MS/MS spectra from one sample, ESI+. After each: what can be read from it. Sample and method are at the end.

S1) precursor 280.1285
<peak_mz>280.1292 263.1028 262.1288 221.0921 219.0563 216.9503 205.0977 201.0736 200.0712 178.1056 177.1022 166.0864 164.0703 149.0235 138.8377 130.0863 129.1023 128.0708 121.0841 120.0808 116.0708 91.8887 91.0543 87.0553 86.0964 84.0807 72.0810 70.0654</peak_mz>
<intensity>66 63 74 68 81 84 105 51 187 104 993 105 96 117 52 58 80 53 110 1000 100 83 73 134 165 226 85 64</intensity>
<label>"C13H18N3O4+ precursor" "C13H15N2O4+" "" "C11H13N2O3+" "" "" "C11H13N2O2+" "" "C12H10NO2+" "" "C10H13N2O+" "C9H12NO2+" "C9H10NO2+" "C8H5O3+" "" "C6H12NO2+" "C6H13N2O+" "C6H10NO2+" "" "C8H10N+" "C5H10NO2+" "" "C7H7+" "C3H7N2O+" "C5H12N+" "C5H10N+" "C4H10N+" "C4H8N+"</label>
Call: Likely formula C13H17N3O4 ([M+H]+, ion C13H18N3O4+). Class: Carboxylic acids and derivatives. Elutes at 0.9 min.
Candidates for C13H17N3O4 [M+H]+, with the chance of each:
- asparaginyl-phenylalanine, NC(=O)CC(N)C(=O)NC(Cc1ccccc1)C(=O)O 0.12
- Gly-Phe-Gly, NCC(=O)NC(Cc1ccccc1)C(=O)NCC(=O)O 0.05
- not listed 0.83

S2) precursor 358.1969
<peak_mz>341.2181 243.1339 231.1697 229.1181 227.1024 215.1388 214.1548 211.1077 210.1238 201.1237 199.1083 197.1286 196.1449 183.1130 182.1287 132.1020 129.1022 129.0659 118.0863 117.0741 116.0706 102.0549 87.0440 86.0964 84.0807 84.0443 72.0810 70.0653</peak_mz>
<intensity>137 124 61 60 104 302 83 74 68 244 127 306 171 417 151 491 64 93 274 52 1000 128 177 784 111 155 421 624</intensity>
<label>"" "C11H19N2O4+" "C11H23N2O3+" "C10H17N2O4+" "C10H15N2O4+" "C10H19N2O3+" "C10H20N3O2+" "C10H15N2O3+" "C10H16N3O2+" "C9H17N2O3+" "C9H15N2O3+" "C10H17N2O2+" "C10H18N3O+" "C9H15N2O2+" "C9H16N3O+" "C6H14NO2+" "C6H13N2O+" "C5H9N2O2+" "C5H12NO2+" "" "C5H10NO2+" "C4H8NO2+" "C4H7O2+" "C5H12N+" "C5H10N+" "C4H6NO+" "C4H10N+" "C4H8N+"</label>
Call: Likely formula C16H27N3O6 ([M+H]+, ion C16H28N3O6+). Class: Carboxylic acids and derivatives. Elutes at 2.1 min.
Candidates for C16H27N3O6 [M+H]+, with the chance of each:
- Glu-Ile-Pro, CCC(C)C(NC(=O)C(N)CCC(=O)O)C(=O)N1CCCC1C(=O)O 0.22
- Glu-Leu-Pro, CC(C)CC(NC(=O)C(N)CCC(=O)O)C(=O)N1CCCC1C(=O)O 0.11
- not listed 0.67

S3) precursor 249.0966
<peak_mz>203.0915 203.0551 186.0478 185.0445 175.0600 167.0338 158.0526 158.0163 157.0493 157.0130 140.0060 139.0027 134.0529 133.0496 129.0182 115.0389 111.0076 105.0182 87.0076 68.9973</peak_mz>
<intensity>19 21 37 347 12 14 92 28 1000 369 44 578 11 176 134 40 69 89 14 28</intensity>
<label>"" "" "" "C8H9O5+" "" "" "" "" "C7H9O4+" "" "" "" "" "C5H9O4+" "C5H5O4+" "" "C5H3O3+" "C3H5O4+" "" ""</label>
Call: Likely formula C10H16O7 ([M+H]+, ion C10H17O7+). Class: Carboxylic acids and derivatives. Elutes at 2.7 min.
Candidates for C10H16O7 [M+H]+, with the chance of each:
- 5-ethoxy-3-ethoxycarbonyl-3-hydroxy-5-oxopentanoic acid, CCOC(=O)CC(O)(CC(=O)O)C(=O)OCC 0.30
- CCOC(=O)CC(O)(CC(=O)OCC)C(=O)O 0.29
- 2-ethoxy-2-(2-ethoxy-2-oxoethyl)butanedioic acid, CCOC(=O)CC(CC(=O)O)(OCC)C(=O)O 0.05
- not listed 0.36

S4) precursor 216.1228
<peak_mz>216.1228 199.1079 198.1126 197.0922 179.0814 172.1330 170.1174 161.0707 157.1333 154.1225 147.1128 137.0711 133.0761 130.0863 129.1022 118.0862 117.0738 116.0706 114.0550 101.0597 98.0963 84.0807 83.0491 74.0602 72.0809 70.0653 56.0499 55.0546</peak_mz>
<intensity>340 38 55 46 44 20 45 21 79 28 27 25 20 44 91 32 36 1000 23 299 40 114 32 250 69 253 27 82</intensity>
<label>"C10H18NO4+ precursor" "" "C10H16NO3+" "" "" "" "C9H16NO2+" "" "" "" "" "" "" "C6H12NO2+" "" "" "" "C5H10NO2+" "C5H8NO2+" "C5H9O2+" "" "C5H10N+" "C5H7O+" "C3H8NO+" "C4H10N+" "C4H8N+" "C3H6N+" "C4H7+"</label>
Call: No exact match. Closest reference: H-thr-pro-oh, CC(O)C(N)C(=O)N1CCCC1C(=O)O ([M+H]+ 217.1183), shifted by -0.9952 (+CH -N). That gives C10H17NO4 ([M+H]+). Treat the relationship as a lead only. Elutes at 0.3 min.

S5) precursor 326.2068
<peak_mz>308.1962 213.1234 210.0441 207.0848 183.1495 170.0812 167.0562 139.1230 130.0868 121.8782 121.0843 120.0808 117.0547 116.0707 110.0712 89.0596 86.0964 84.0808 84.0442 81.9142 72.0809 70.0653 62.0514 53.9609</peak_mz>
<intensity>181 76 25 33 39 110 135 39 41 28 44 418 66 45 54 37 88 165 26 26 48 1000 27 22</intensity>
<label>"C16H26N3O3+" "C10H17N2O3+" "" "" "" "C8H12NO3+" "" "" "C6H12NO2+" "" "" "C8H10N+" "C5H9O3+" "C5H10NO2+" "C5H8N3+" "" "C5H12N+" "C5H10N+" "" "" "C4H10N+" "C4H8N+" "" ""</label>
Call: Likely formula C16H27N3O4 ([M+H]+, ion C16H28N3O4+). Elutes at 0.9 min.
Candidates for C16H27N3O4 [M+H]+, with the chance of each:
- Ile-Pro-Pro, CCC(C)C(N)C(=O)N1CCCC1C(=O)N1CCCC1C(=O)O 0.18
- Leu-Pro-Pro, CC(C)CC(N)C(=O)N1CCCC1C(=O)N1CCCC1C(=O)O 0.11
- Pro-Ile-Pro, CCC(C)C(NC(=O)C1CCCN1)C(=O)N1CCCC1C(=O)O 0.03
- not listed 0.68

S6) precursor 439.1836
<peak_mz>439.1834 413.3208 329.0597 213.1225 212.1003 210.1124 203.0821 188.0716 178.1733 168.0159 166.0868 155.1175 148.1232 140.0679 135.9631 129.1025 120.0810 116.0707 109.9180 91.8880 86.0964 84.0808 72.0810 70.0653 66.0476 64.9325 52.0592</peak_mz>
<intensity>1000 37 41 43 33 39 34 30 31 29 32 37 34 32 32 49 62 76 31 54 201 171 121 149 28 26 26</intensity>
<label>"C22H28N2NaO6+ precursor" "" "" "C10H17N2O3+" "" "C11H16NO3+" "" "C11H10NO2+" "" "C6H4N2O4+•" "C9H12NO2+" "C8H15N2O+" "" "C5H11NNaO2+" "" "C6H13N2O+" "C8H10N+" "C5H10NO2+" "" "" "C5H12N+" "C5H10N+" "C4H10N+" "C4H8N+" "" "" ""</label>
Call: Likely formula C22H28N2O6 ([M+Na]+, ion C22H28N2NaO6+). Class: Phenols. Another ion of the same compound would help confirm this. Elutes at 2.6 min.

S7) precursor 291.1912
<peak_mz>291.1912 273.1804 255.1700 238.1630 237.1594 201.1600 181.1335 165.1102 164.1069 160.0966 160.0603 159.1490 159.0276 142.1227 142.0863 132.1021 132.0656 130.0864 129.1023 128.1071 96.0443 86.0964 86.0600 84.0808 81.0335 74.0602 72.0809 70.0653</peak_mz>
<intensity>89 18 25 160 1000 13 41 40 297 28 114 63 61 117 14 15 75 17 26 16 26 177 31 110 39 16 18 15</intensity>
<label>"C13H27N2O5+ precursor" "" "" "" "C13H21N2O2+" "" "C10H17N2O+" "" "C10H14NO+" "" "C6H10NO4+" "C8H19N2O+" "" "C8H16NO+" "" "" "C5H10NO3+" "" "" "" "" "C5H12N+" "" "C5H10N+" "" "" "" ""</label>
Call: Tentative composition C13H27N2O5+. Elutes at 0.4 min.
Candidates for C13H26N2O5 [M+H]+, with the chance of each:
- CCC(=O)NCCCCCNCC(=O)C(O)C(O)CO (in silico) 0.13
- not listed 0.87

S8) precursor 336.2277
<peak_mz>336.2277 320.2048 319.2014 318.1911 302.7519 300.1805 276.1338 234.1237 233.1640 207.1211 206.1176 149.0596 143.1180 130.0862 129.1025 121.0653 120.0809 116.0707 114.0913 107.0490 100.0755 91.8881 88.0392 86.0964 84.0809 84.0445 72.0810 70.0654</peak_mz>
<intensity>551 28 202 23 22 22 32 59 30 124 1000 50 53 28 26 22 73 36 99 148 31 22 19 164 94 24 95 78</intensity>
<label>"C18H30N3O3+ precursor" "" "C18H27N2O3+" "" "" "" "" "C12H16N3O2+" "" "" "C12H16NO2+" "C9H9O2+" "C7H15N2O+" "" "" "" "C8H10N+" "" "C6H12NO+" "C7H7O+" "" "" "" "C5H12N+" "C5H10N+" "" "C4H10N+" "C4H8N+"</label>
Call: Likely formula C18H29N3O3 ([M+H]+, ion C18H30N3O3+). Class: Phenols. Elutes at 2.1 min.
Candidates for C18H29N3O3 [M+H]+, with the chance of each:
- CC(=O)NCCCCNCCCNC(=O)CCc1ccc(O)cc1 (in silico) 0.20
- not listed 0.80

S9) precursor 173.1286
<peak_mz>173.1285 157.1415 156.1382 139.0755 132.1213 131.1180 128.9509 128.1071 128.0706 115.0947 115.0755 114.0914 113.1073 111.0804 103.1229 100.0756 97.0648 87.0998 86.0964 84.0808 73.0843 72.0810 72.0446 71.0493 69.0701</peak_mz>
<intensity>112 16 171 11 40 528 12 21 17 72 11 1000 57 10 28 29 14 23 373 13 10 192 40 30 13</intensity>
<label>"C8H17N2O2+ precursor" "" "" "" "" "C6H15N2O+" "" "" "" "" "" "C6H12NO+" "C6H13N2+" "" "" "" "" "" "C5H12N+" "" "" "C4H10N+" "" "" ""</label>
Call: Ion formula C8H17N2O2+; adduct and structure open. Class: Carboxylic acids and derivatives. Possibly formed in the source. Elutes at 0.5 min.

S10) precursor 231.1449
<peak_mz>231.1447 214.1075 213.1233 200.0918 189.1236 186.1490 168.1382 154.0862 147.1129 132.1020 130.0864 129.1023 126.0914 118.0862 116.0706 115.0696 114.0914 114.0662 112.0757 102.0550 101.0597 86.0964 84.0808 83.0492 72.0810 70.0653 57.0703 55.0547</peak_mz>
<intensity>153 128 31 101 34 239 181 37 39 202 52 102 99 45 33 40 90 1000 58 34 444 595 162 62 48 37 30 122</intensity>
<label>"C9H19N4O3+ precursor" "" "" "" "" "" "" "" "" "C6H14NO2+" "C6H12NO2+" "C6H13N2O+" "C7H12NO+" "C5H12NO2+" "" "" "C6H12NO+" "C4H8N3O+" "C6H10NO+" "" "C5H9O2+" "C5H12N+" "C5H10N+" "C5H7O+" "C4H10N+" "" "" "C4H7+"</label>
Call: Likely formula C9H18N4O3 ([M+H]+, ion C9H19N4O3+). Class: Carboxylic acids and derivatives. Elutes at 0.5 min.
Candidates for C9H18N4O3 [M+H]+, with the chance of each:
- CC(C)C(NC(=O)CN(C)C(=N)N)C(=O)O 0.18
- CC(NC(=N)N)C(=O)NC(C(=O)O)C(C)C (in silico) 0.04
- not listed 0.78

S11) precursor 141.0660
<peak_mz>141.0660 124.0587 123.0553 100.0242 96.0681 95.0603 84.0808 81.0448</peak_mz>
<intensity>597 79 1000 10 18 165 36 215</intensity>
<label>"C6H9N2O2+ precursor" "" "C6H7N2O+" "" "" "C5H7N2+" "" "C4H5N2+"</label>
Call: Ion formula C6H9N2O2+; adduct and structure open. Elutes at 0.3 min.

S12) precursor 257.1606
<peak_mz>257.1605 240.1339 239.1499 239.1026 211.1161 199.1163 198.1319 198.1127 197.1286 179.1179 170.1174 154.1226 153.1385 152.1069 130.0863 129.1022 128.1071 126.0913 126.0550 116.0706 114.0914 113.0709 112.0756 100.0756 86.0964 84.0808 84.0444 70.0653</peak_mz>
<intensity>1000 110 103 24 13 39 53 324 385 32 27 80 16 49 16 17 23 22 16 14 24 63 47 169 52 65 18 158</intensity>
<label>"C11H21N4O3+ precursor" "C11H18N3O3+" "C11H19N4O2+" "" "" "" "" "C10H16NO3+" "C10H17N2O2+" "C10H15N2O+" "C9H16NO2+" "C9H16NO+" "C9H17N2+" "C9H14NO+" "C6H12NO2+" "C6H13N2O+" "C7H14NO+" "C7H12NO+" "C6H8NO2+" "" "C6H12NO+" "C5H9N2O+" "C6H10NO+" "C5H10NO+" "C5H12N+" "C5H10N+" "C4H6NO+" "C4H8N+"</label>
Call: Likely formula C11H20N4O3 ([M+H]+, ion C11H21N4O3+). Class: Carboxylic acids and derivatives. Elutes at 0.5 min.

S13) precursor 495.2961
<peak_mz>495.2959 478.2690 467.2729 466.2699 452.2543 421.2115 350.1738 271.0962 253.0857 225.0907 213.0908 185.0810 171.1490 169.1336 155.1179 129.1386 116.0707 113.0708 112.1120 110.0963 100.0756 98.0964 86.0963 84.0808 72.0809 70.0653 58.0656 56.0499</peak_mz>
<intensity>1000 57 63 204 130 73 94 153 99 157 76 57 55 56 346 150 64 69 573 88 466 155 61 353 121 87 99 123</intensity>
<label>"C28H39N4O4+ precursor" "C28H36N3O4+" "" "C27H36N3O4+" "C26H34N3O4+" "C25H29N2O4+" "" "C16H15O4+" "C16H13O3+" "C15H13O2+" "C14H13O2+" "C9H13O4+" "C9H19N2O+" "C9H17N2O+" "C8H15N2O+" "C7H17N2+" "C5H10NO2+" "C5H9N2O+" "C7H14N+" "C7H12N+" "C5H10NO+" "C6H12N+" "C5H12N+" "C5H10N+" "C4H10N+" "C4H8N+" "C3H8N+" "C3H6N+"</label>
Call: Likely formula C28H38N4O4 ([M+H]+, ion C28H39N4O4+). Elutes at 2.4 min.
Candidates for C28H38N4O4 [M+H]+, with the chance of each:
- O=C1CC2NCCCNCCCCN(CCCN1)C(=O)CCc1ccc(O)c(c1)Oc1ccc2cc1 (in silico) 0.17
- O=C1CC2NCCCNCCCCN(CCCN1)C(=O)C(Cc1ccc(O)cc1)c1cc2ccc1O (in silico) 0.03
- not listed 0.80

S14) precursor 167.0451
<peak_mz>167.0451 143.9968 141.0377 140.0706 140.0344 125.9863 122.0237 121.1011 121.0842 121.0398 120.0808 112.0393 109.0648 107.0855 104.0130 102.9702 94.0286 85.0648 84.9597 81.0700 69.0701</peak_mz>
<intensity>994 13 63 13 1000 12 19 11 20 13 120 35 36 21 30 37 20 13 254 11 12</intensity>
<label>"C7H7N2O3+ precursor" "" "" "" "C6H6NO3+" "" "" "" "" "" "" "" "" "" "" "" "" "" "" "" ""</label>
Call: Likely formula C7H6N2O3 ([M+H]+, ion C7H7N2O3+). Class: Pyridines and derivatives. Elutes at 0.8 min.
Candidates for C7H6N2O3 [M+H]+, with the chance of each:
- 6-carbamoylpyridine-2-carboxylic acid, NC(=O)c1cccc(C(=O)O)n1 0.12
- 2-carbamoylpyridine-4-carboxylic acid, NC(=O)c1cc(C(=O)O)ccn1 0.08
- not listed 0.80

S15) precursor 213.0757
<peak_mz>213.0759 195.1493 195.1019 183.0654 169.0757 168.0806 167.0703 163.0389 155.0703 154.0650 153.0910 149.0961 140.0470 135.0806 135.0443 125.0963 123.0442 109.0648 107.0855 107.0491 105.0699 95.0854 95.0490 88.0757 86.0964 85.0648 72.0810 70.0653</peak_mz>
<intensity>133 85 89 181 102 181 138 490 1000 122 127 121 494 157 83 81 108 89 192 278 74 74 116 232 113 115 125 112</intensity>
<label>"C10H13O5+ precursor" "" "" "C9H11O4+" "" "" "C9H11O3+" "C9H7O3+" "C8H11O3+" "" "" "" "C7H8O3+•" "C9H11O+" "C8H7O2+" "C8H13O+" "C7H7O2+" "C7H9O+" "C8H11+" "C7H7O+" "C8H9+" "C7H11+" "C6H7O+" "" "" "C5H9O+" "" ""</label>
Call: C10H13O5+ fits the precursor and fragments; [M+H]+ of C10H12O5. Structure not assigned. Elutes at 2.1 min.

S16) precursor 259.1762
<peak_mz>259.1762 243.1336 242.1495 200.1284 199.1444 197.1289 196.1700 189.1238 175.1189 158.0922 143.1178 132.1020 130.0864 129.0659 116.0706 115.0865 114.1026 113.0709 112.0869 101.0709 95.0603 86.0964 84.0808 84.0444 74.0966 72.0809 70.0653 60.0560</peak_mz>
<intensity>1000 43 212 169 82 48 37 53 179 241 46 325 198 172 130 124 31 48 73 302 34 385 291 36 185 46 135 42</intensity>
<label>"C11H23N4O3+ precursor" "" "C11H20N3O3+" "C10H18NO3+" "C10H19N2O2+" "C10H17N2O2+" "" "C8H17N2O3+" "C6H15N4O2+" "C6H12N3O2+" "C7H15N2O+" "C6H14NO2+" "C6H12NO2+" "C5H9N2O2+" "C5H10NO2+" "C5H11N2O+" "C5H12N3+" "C5H9N2O+" "C5H10N3+" "C4H9N2O+" "C5H7N2+" "C5H12N+" "C5H10N+" "C4H6NO+" "C4H12N+" "C4H10N+" "C4H8N+" ""</label>
Call: Likely formula C11H22N4O3 ([M+H]+, ion C11H23N4O3+). Elutes at 0.8 min.

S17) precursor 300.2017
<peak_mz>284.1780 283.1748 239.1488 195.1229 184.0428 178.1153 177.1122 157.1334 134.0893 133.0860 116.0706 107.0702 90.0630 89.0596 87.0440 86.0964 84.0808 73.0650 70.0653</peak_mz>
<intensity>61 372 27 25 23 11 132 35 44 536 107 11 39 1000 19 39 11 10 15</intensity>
<label>"" "C12H27O7+" "" "" "" "" "" "" "" "C6H13O3+" "" "" "" "C4H9O2+" "" "" "" "" ""</label>
Call: Ion formula C12H30NO7+; adduct and structure open. Class: Organooxygen compounds. Elutes at 1.9 min.

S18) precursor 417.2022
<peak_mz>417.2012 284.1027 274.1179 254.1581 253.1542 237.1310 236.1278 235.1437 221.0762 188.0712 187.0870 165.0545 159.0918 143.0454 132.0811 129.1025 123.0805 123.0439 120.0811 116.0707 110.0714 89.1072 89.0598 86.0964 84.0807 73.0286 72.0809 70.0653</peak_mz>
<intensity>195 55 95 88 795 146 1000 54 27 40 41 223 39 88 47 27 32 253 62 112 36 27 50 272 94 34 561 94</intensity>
<label>"C22H29N2O6+ precursor" "" "" "" "C13H21N2O3+" "" "C13H18NO3+" "C13H19N2O2+" "" "C11H10NO2+" "C11H11N2O+" "C9H9O3+" "" "C5H7N2O3+" "C9H10N+" "" "" "C7H7O2+" "C8H10N+" "C5H10NO2+" "" "" "" "C5H12N+" "C5H10N+" "" "C4H10N+" "C4H8N+"</label>
Call: Likely formula C22H28N2O6 ([M+H]+, ion C22H29N2O6+). Class: Phenols. Elutes at 2.6 min.
Candidates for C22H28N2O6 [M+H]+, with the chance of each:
- O=C(CCc1ccc(O)c(O)c1)NCCCCNC(=O)CCc1ccc(O)c(O)c1 (in silico) 0.20
- O=C(CCc1ccc(O)cc1O)NCCCCNC(=O)CCc1ccc(O)cc1O 0.04
- not listed 0.76

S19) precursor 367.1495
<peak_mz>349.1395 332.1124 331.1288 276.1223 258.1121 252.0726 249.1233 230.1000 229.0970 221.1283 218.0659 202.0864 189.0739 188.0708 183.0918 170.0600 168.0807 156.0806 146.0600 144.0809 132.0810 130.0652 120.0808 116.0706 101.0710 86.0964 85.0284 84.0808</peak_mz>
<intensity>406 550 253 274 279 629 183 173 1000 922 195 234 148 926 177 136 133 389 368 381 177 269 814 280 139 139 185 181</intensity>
<label>"C17H21N2O6+" "C17H18NO6+" "C17H19N2O5+" "C15H18NO4+" "C15H16NO3+" "" "C13H17N2O3+" "" "C13H13N2O2+" "C12H17N2O2+" "C8H12NO6+" "C12H12NO2+" "" "C11H10NO2+" "C12H11N2+" "C11H8NO+" "C12H10N+" "C11H10N+" "C9H8NO+" "C10H10N+" "C9H10N+" "C9H8N+" "C8H10N+" "C5H10NO2+" "C4H9N2O+" "C5H12N+" "C4H5O2+" "C5H10N+"</label>
Call: Likely formula C17H22N2O7 ([M+H]+, ion C17H23N2O7+). Elutes at 0.9 min.
Candidates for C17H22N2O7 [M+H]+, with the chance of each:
- 1-beta-D-Glucopyranosyl-L-tryptophan, NC(Cc1cn(C2OC(CO)C(O)C(O)C2O)c2ccccc12)C(=O)O 0.09
- Tryptophan 2-C-mannoside, NC(Cc1c(C2OC(CO)C(O)C(O)C2O)[nH]c2ccccc12)C(=O)O 0.06
- not listed 0.85

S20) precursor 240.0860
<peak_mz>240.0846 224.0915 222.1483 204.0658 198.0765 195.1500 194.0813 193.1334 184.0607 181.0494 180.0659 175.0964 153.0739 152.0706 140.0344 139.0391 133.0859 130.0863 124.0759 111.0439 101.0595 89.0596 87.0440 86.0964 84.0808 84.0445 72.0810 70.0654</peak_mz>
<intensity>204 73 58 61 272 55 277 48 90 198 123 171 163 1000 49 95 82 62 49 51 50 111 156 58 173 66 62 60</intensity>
<label>"C11H14NO5+ precursor" "" "" "C11H10NO3+" "C9H12NO4+" "" "C10H12NO3+" "" "" "C9H9O4+" "C9H10NO3+" "" "" "C8H10NO2+" "" "C7H7O3+" "" "" "" "" "" "" "C4H7O2+" "" "C5H10N+" "C4H6NO+" "C4H10N+" "C4H8N+"</label>
Call: Formula C11H13NO5, ion [M+H]+. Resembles N-Acetyl-3-hydroxy-L-tyrosine (CC(=O)NC(Cc1ccc(O)c(O)c1)C(=O)O) but not peak for peak; possibly an isomer. Compound class: Organic acids and derivatives / Carboxylic acids and derivatives. Elutes at 0.7 min.

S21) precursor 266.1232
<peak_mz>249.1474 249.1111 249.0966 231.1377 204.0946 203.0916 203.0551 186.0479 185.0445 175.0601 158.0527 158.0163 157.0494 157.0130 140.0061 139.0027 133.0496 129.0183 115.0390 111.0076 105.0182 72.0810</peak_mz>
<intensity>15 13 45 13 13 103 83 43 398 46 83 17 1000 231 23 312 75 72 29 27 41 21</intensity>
<label>"" "" "C10H17O7+" "" "" "C9H15O5+" "C8H11O6+" "" "C8H9O5+" "C7H11O5+" "" "" "C7H9O4+" "" "" "" "C5H9O4+" "C5H5O4+" "" "" "C3H5O4+" ""</label>
Call: Likely formula C10H16O7 ([M+NH4]+, ion C10H20NO7+). Class: Carboxylic acids and derivatives. Elutes at 2.7 min.
Candidates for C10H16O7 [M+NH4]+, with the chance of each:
- CCOC(=O)CC(O)(CC(=O)OCC)C(=O)O 0.24
- 5-ethoxy-3-ethoxycarbonyl-3-hydroxy-5-oxopentanoic acid, CCOC(=O)CC(O)(CC(=O)O)C(=O)OCC 0.18
- 2-ethoxy-3-(2-ethoxy-2-oxoethyl)butanedioic acid, CCOC(=O)CC(C(=O)O)C(OCC)C(=O)O 0.04
- 2-ethoxy-2-(2-ethoxy-2-oxoethyl)butanedioic acid, CCOC(=O)CC(CC(=O)O)(OCC)C(=O)O 0.03
- not listed 0.51

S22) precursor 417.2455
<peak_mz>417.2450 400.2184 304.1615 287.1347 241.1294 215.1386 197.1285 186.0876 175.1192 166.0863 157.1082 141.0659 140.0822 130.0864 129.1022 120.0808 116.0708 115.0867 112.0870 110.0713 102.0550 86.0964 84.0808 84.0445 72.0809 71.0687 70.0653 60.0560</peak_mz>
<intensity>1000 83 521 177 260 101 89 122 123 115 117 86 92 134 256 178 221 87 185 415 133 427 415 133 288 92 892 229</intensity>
<label>"C17H33N6O6+ precursor" "C17H30N5O6+" "C11H22N5O5+" "C11H19N4O5+" "C10H17N4O3+" "C10H19N2O3+" "C10H17N2O2+" "C7H12N3O3+" "C6H15N4O2+" "C9H12NO2+" "C6H13N4O+" "C6H9N2O2+" "C6H10N3O+" "C6H12NO2+" "C6H13N2O+" "C8H10N+" "C5H10NO2+" "C5H11N2O+" "C5H10N3+" "C5H8N3+" "C4H8NO2+" "C5H12N+" "C5H10N+" "C4H6NO+" "C4H10N+" "" "C4H8N+" ""</label>
Call: Likely formula C17H32N6O6 ([M+H]+, ion C17H33N6O6+). Elutes at 0.5 min.
